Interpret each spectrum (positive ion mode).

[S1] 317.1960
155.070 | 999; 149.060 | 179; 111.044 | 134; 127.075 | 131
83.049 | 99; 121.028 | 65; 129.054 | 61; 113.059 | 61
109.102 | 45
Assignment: Tentative composition C16H29O6+. Retention time: 15.8 min.
Possible structures for C16H30O7 [M+H-H2O]+ (probability): 6-[2-[2-(2-butoxyethoxy)ethoxy]ethoxy]-6-oxohexanoic acid, CCCCOCCOCCOCCOC(=O)CCCCC(=O)O (0.18) | CCCCOCCOCCOC(=O)CCCCC(=O)OCCO (in silico) (0.06) | not listed (0.76)
Fragment ions: 155.070 = C8H11O3+ (C8H18O3 lost) | 149.060 = C9H9O2+ (C7H20O4 lost) | 129.054 = C6H9O3+ (C10H20O3 lost) | 127.075 = C7H11O2+ (C9H18O4 lost) | 121.028 = C7H5O2+ (C9H24O4 lost) | 113.059 = C6H9O2+ | 111.044 = C6H7O2+ | 109.102 = C8H13+ | 83.049 = C5H7O+

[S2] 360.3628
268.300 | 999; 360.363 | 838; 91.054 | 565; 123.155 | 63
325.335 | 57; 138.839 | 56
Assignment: The ion is C25H46N+. Retention time: 15.1 min.
Fragment ions: 360.363 = C25H46N+ (precursor) | 268.300 = C18H38N+ (C7H8 lost) | 91.054 = C7H7+

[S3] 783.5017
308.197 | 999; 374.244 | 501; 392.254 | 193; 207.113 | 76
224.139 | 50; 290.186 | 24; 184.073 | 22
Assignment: The ion is C42H67N6O8+. This ion alone may not settle the call. Retention time: 15.3 min.
Fragment ions: 392.254 = C21H34N3O4+ | 224.139 = C11H18N3O2+ | 207.113 = C11H15N2O2+

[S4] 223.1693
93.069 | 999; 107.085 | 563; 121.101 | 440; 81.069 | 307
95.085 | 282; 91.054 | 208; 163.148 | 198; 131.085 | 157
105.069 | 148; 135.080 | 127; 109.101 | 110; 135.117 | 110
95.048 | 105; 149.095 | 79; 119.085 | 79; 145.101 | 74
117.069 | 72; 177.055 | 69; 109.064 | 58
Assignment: Ion C14H23O2+, likely [M+H]+ of C14H22O2; structure open. Retention time: 12.4 min.
Fragment ions: 163.148 = C12H19+ (C2H4O2 lost) | 149.095 = C10H13O+ (C4H10O lost) | 145.101 = C11H13+ (C3H10O2 lost) | 135.117 = C10H15+ (C4H8O2 lost) | 135.080 = C9H11O+ (C5H12O lost) | 121.101 = C9H13+ (C5H10O2 lost) | 119.085 = C9H11+ (C5H12O2 lost) | 117.069 = C9H9+ (C5H14O2 lost) | 109.101 = C8H13+ (C6H10O2 lost) | 109.064 = C7H9O+ (C7H14O lost) | 107.085 = C8H11+ (C6H12O2 lost) | 105.069 = C8H9+ (C6H14O2 lost) | 95.085 = C7H11+ (C7H12O2 lost) | 95.048 = C6H7O+ (C8H16O lost) | 93.069 = C7H9+ (C7H14O2 lost) | 91.054 = C7H7+ (C7H16O2 lost) | 81.069 = C6H9+ (C8H14O2 lost)

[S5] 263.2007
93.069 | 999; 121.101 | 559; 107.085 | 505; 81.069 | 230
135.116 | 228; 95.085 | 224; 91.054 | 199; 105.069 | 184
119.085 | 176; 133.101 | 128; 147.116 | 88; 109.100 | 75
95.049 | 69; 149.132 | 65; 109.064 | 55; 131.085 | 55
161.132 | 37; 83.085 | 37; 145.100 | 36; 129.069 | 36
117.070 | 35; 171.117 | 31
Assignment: The ion is C17H27O2+. Retention time: 12.7 min.
Fragment ions: 149.132 = C11H17+ (C6H10O2 lost) | 147.116 = C11H15+ (C6H12O2 lost) | 135.116 = C10H15+ (C7H12O2 lost) | 133.101 = C10H13+ (C7H14O2 lost) | 131.085 = C10H11+ (C7H16O2 lost) | 121.101 = C9H13+ (C8H14O2 lost) | 119.085 = C9H11+ (C8H16O2 lost) | 109.100 = C8H13+ (C9H14O2 lost) | 109.064 = C7H9O+ (C10H18O lost) | 107.085 = C8H11+ (C9H16O2 lost) | 105.069 = C8H9+ (C9H18O2 lost) | 95.085 = C7H11+ (C10H16O2 lost) | 95.049 = C6H7O+ (C11H20O lost) | 93.069 = C7H9+ (C10H18O2 lost) | 91.054 = C7H7+ (C10H20O2 lost) | 81.069 = C6H9+ (C11H18O2 lost)

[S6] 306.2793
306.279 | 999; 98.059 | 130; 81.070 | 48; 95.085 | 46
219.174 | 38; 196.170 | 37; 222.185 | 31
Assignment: Ion C20H36NO+, likely [M+H]+ of C20H35NO; structure open. Retention time: 12.5 min.
Fragment ions: 306.279 = C20H36NO+ (precursor) | 222.185 = C14H24NO+ (C6H12 lost) | 219.174 = C15H23O+ (C5H13N lost) | 98.059 = C5H8NO+ | 95.085 = C7H11+ | 81.070 = C6H9+

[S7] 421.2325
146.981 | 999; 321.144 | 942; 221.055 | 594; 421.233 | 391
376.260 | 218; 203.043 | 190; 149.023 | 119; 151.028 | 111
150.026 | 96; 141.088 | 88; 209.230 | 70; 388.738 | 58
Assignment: Ion C18H39NaO7P+, likely [M+Na]+ of C18H39O7P; structure open. Likely class: Organic phosphoric acids and derivatives. Retention time: 16.1 min.
Possible structures for C18H39O7P [M+Na]+ (probability): Tri(butoxyethyl)phosphate, CCCCOCCOP(=O)(OCCOCCCC)OCCOCCCC (0.17) | not listed (0.83)
Fragment ions: 421.233 = C18H39NaO7P+ (precursor) | 221.055 = C6H15NaO5P+ | 203.043 = C6H13NaO4P+ | 146.981 = C2H5NaO4P+ | 141.088 = C6H14NaO2+

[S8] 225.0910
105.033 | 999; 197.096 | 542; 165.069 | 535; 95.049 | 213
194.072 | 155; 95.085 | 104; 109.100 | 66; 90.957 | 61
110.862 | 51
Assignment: The ion is C15H13O2+. Retention time: 14.9 min.
Fragment ions: 197.096 = C14H13O+ (CO lost) | 194.072 = C14H10O+• | 165.069 = C13H9+ (C2H4O2 lost) | 105.033 = C7H5O+ (C8H8O lost) | 95.049 = C6H7O+ (C9H6O lost)

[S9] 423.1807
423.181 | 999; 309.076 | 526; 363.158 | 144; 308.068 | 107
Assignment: The ion is C25H27O6+. Retention time: 16.0 min.
Fragment ions: 423.181 = C25H27O6+ (precursor) | 363.158 = C23H23O4+ (C2H4O2 lost) | 309.076 = C18H13O5+ (C7H14O lost) | 308.068 = C18H12O5+•

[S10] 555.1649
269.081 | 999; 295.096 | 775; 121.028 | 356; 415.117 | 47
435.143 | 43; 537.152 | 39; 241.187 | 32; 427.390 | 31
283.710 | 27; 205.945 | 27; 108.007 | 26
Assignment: Formula C32H26O9 ([M+H]+), rings plus double bonds: 20. No structure assigned. Retention time: 13.0 min.
Fragment ions: 435.143 = C25H23O7+ (C7H4O2 lost) | 415.117 = C25H19O6+ (C7H8O3 lost) | 295.096 = C18H15O4+ | 269.081 = C16H13O4+ | 121.028 = C7H5O2+

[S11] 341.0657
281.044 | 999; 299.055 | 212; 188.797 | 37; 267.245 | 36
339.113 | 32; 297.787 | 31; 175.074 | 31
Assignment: The ion is C18H13O7+. Retention time: 12.3 min.
Fragment ions: 281.044 = C16H9O5+ (C2H4O2 lost)

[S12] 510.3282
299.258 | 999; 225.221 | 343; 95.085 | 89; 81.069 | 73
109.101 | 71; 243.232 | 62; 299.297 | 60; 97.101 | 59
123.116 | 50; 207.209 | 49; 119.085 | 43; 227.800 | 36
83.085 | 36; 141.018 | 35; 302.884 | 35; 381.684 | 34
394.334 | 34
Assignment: Ion C24H48NO10+, likely [M+NH4]+ of C24H44O10; structure open. Likely class: Fatty Acyls. Retention time: 15.9 min.
Possible structures for C24H44O10 [M+NH4]+ (probability): CCCCCCCCCCCCCCC(=O)OCC(O)COC1OC(C(=O)O)C(O)C(O)C1O (in silico) (0.13) | CCCCCCCCCCCCCCC(=O)OCC(CO)OC1OC(C(=O)O)C(O)C(O)C1O (in silico) (0.04) | not listed (0.83)
Fragment ions: 299.258 = C18H35O3+ | 243.232 = C15H31O2+ | 225.221 = C15H29O+ | 207.209 = C15H27+ | 123.116 = C9H15+ | 119.085 = C9H11+ | 109.101 = C8H13+ | 97.101 = C7H13+ | 95.085 = C7H11+ | 81.069 = C6H9+

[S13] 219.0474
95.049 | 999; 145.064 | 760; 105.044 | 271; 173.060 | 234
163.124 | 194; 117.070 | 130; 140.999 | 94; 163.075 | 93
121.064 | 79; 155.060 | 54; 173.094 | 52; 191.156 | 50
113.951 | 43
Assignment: The ion is C12H11O2S+. Retention time: 13.5 min.
Fragment ions: 173.060 = C11H9O2+ (CH2S lost) | 145.064 = C10H9O+ (C2H2OS lost) | 140.999 = C6H5O2S+ (C6H6 lost) | 121.064 = C8H9O+ (C4H2OS lost) | 117.070 = C9H9+ (C3H2O2S lost) | 95.049 = C6H7O+ (C6H4OS lost)

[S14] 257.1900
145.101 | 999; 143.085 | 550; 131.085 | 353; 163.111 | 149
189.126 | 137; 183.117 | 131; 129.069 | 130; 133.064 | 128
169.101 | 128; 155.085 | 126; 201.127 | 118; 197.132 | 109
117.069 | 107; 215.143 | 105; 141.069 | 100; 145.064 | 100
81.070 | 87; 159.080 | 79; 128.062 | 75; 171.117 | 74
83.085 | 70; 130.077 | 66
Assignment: The ion is C18H25O+. Retention time: 13.2 min.
Fragment ions: 215.143 = C15H19O+ (C3H6 lost) | 201.127 = C14H17O+ (C4H8 lost) | 197.132 = C15H17+ (C3H8O lost) | 189.126 = C13H17O+ (C5H8 lost) | 183.117 = C14H15+ (C4H10O lost) | 171.117 = C13H15+ (C5H10O lost) | 169.101 = C13H13+ (C5H12O lost) | 163.111 = C11H15O+ (C7H10 lost) | 159.080 = C11H11O+ (C7H14 lost) | 155.085 = C12H11+ (C6H14O lost) | 145.101 = C11H13+ (C7H12O lost) | 145.064 = C10H9O+ (C8H16 lost) | 143.085 = C11H11+ (C7H14O lost) | 141.069 = C11H9+ (C7H16O lost) | 133.064 = C9H9O+ (C9H16 lost) | 131.085 = C10H11+ (C8H14O lost) | 129.069 = C10H9+ (C8H16O lost) | 117.069 = C9H9+ (C9H16O lost) | 83.085 = C6H11+ (C12H14O lost) | 81.070 = C6H9+ (C12H16O lost)

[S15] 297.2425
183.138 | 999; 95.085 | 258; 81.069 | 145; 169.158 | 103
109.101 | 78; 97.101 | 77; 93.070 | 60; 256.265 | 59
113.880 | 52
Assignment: The ion is C18H33O3+. Retention time: 16.5 min.
Fragment ions: 183.138 = C11H19O2+ (C7H14O lost) | 169.158 = C11H21O+ (C7H12O2 lost) | 109.101 = C8H13+ (C10H20O3 lost) | 97.101 = C7H13+ | 95.085 = C7H11+ | 93.070 = C7H9+ | 81.069 = C6H9+

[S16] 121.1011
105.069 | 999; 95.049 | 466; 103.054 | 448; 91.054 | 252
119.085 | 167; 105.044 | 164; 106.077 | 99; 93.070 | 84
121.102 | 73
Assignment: The ion is C9H13+. Retention time: 12.6 min.
Fragment ions: 121.102 = C9H13+ (precursor) | 105.069 = C8H9+ (CH4 lost) | 93.070 = C7H9+ (C2H4 lost) | 91.054 = C7H7+ (C2H6 lost)

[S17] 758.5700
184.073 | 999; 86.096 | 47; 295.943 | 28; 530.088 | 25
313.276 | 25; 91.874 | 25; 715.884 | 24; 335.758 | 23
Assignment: phosphatidylcholine; PC 34:2; C42H80NO8P; [M+H]+. Sum composition; the individual chains are not resolved. Retention time: 17.3 min.
Fragment ions: 184.073 = C5H15NO4P+ | 86.096 = C5H12N+

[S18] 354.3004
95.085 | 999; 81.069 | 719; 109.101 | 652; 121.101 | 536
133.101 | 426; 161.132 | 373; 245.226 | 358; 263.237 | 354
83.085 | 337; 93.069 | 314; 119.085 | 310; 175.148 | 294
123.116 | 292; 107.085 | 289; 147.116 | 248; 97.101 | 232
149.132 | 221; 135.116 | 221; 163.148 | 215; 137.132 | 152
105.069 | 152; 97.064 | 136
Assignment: The ion is C21H40NO3+. Retention time: 15.6 min.
Fragment ions: 263.237 = C18H31O+ (C3H9NO2 lost) | 245.226 = C18H29+ (C3H11NO3 lost) | 175.148 = C13H19+ (C8H21NO3 lost) | 163.148 = C12H19+ (C9H21NO3 lost) | 161.132 = C12H17+ (C9H23NO3 lost) | 149.132 = C11H17+ | 147.116 = C11H15+ | 137.132 = C10H17+ | 135.116 = C10H15+ | 133.101 = C10H13+ | 123.116 = C9H15+ | 121.101 = C9H13+ | 119.085 = C9H11+ | 109.101 = C8H13+ | 107.085 = C8H11+ | 105.069 = C8H9+ | 97.101 = C7H13+ | 97.064 = C6H9O+ | 95.085 = C7H11+ | 93.069 = C7H9+ | 83.085 = C6H11+ | 81.069 = C6H9+

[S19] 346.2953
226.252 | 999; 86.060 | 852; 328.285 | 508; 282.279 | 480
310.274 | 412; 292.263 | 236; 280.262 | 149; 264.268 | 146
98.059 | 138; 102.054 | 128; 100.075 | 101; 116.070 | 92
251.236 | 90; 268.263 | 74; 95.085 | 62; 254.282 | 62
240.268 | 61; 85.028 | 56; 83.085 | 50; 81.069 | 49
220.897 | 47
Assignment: Ion C19H40NO4+, likely [M+H]+ of C19H39NO4; structure open. Retention time: 12.9 min.
Possible structures for C19H39NO4 [M+H]+ (probability): CCCCCCCCCCCCCC(O)C1NC(CO)C(O)C1O (0.41) | 2-(hydroxymethyl)-1-tridecylpiperidine-3,4,5-triol, CCCCCCCCCCCCCN1CC(O)C(O)C(O)C1CO (0.05) | batzellaside C, CCCCCCCCCCCC(O)CC1CC(O)C(O)C(CO)N1 (0.04) | CCCCCCCCCCCCC(O)C1C(O)C(O)C(CO)N1C (in silico) (0.03) | not listed (0.47)
Fragment ions: 310.274 = C19H36NO2+ (2 H2O lost) | 292.263 = C19H34NO+ (3 H2O lost) | 282.279 = C18H36NO+ (CH2O2 + H2O lost) | 280.262 = C18H34NO+ (CH6O3 lost) | 268.263 = C17H34NO+ (C2H6O3 lost) | 264.268 = C18H34N+ (CH6O4 lost) | 254.282 = C17H36N+ (C2H4O4 lost) | 251.236 = C17H31O+ (C2H9NO3 lost) | 240.268 = C16H34N+ (C3H6O4 lost) | 226.252 = C15H32N+ (C4H8O4 lost) | 116.070 = C5H10NO2+ | 102.054 = C4H8NO2+ | 100.075 = C5H10NO+ | 98.059 = C5H8NO+ | 95.085 = C7H11+ | 86.060 = C4H8NO+ | 85.028 = C4H5O2+ | 83.085 = C6H11+ | 81.069 = C6H9+

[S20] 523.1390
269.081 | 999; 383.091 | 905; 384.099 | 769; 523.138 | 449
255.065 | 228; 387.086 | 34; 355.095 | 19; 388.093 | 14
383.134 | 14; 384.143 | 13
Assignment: Tentative composition C31H23O8+. Retention time: 13.1 min.
Fragment ions: 523.138 = C31H23O8+ (precursor) | 384.099 = C24H16O5+• | 383.091 = C24H15O5+ (C7H8O3 lost) | 269.081 = C16H13O4+ | 255.065 = C15H11O4+

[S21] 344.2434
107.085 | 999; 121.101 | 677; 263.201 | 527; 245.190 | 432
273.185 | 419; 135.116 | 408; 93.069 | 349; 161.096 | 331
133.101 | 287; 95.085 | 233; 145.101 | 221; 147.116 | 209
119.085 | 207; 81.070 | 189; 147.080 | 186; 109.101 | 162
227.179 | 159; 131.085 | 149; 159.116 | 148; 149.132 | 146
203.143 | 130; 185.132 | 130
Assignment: Ion C18H34NO5+, likely [M+NH4]+ of C18H30O5; structure open. Retention time: 12.7 min.
Fragment ions: 273.185 = C18H25O2+ (H9NO3 lost) | 263.201 = C17H27O2+ (CH7NO3 lost) | 245.190 = C17H25O+ (CH9NO4 lost) | 227.179 = C17H23+ (CH11NO5 lost) | 185.132 = C14H17+ (C4H17NO5 lost) | 161.096 = C11H13O+ (C7H21NO4 lost) | 159.116 = C12H15+ (C6H19NO5 lost) | 149.132 = C11H17+ (C7H17NO5 lost) | 147.116 = C11H15+ (C7H19NO5 lost) | 147.080 = C10H11O+ (C8H23NO4 lost) | 145.101 = C11H13+ (C7H21NO5 lost) | 135.116 = C10H15+ | 133.101 = C10H13+ | 131.085 = C10H11+ | 121.101 = C9H13+ | 119.085 = C9H11+ | 109.101 = C8H13+ | 107.085 = C8H11+ | 95.085 = C7H11+ | 93.069 = C7H9+ | 81.070 = C6H9+

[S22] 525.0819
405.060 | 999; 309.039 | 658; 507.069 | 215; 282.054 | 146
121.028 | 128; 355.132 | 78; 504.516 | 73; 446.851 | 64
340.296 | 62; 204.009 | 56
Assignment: Ion C29H17O10+, likely [M+H]+ of C29H16O10; structure open. Retention time: 12.5 min.
Possible structures for C29H16O10 [M+H]+ (probability): Cc1cc(O)c2c(c1)C(=O)c1c(c(O)cc(O)c1-c1c(O)cc(O)c3c1C(=O)c1cccc(O)c1C3=O)C2=O (in silico) (0.10) | Cc1cc(O)c2c(c1)C(=O)c1cc(O)c(-c3c(O)cc4c(c3O)C(=O)c3c(O)cccc3C4=O)c(O)c1C2=O (in silico) (0.08) | not listed (0.82)
Fragment ions: 507.069 = C29H15O9+ (H2O lost) | 405.060 = C22H13O8+ (C7H4O2 lost) | 309.039 = C17H9O6+ | 121.028 = C7H5O2+

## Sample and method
Sample origin: Sorghum bicolor
Instrument: Orbitrap Fusion
Study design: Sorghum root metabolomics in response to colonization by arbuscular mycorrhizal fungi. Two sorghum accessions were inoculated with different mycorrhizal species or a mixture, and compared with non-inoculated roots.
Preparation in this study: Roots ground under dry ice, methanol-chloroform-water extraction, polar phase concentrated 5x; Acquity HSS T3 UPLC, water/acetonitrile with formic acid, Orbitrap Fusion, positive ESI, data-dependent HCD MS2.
Strain: accession PI56
Material: root
Method: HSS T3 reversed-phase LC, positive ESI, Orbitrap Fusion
Project: Sorghum Root Metabolomics
MassIVE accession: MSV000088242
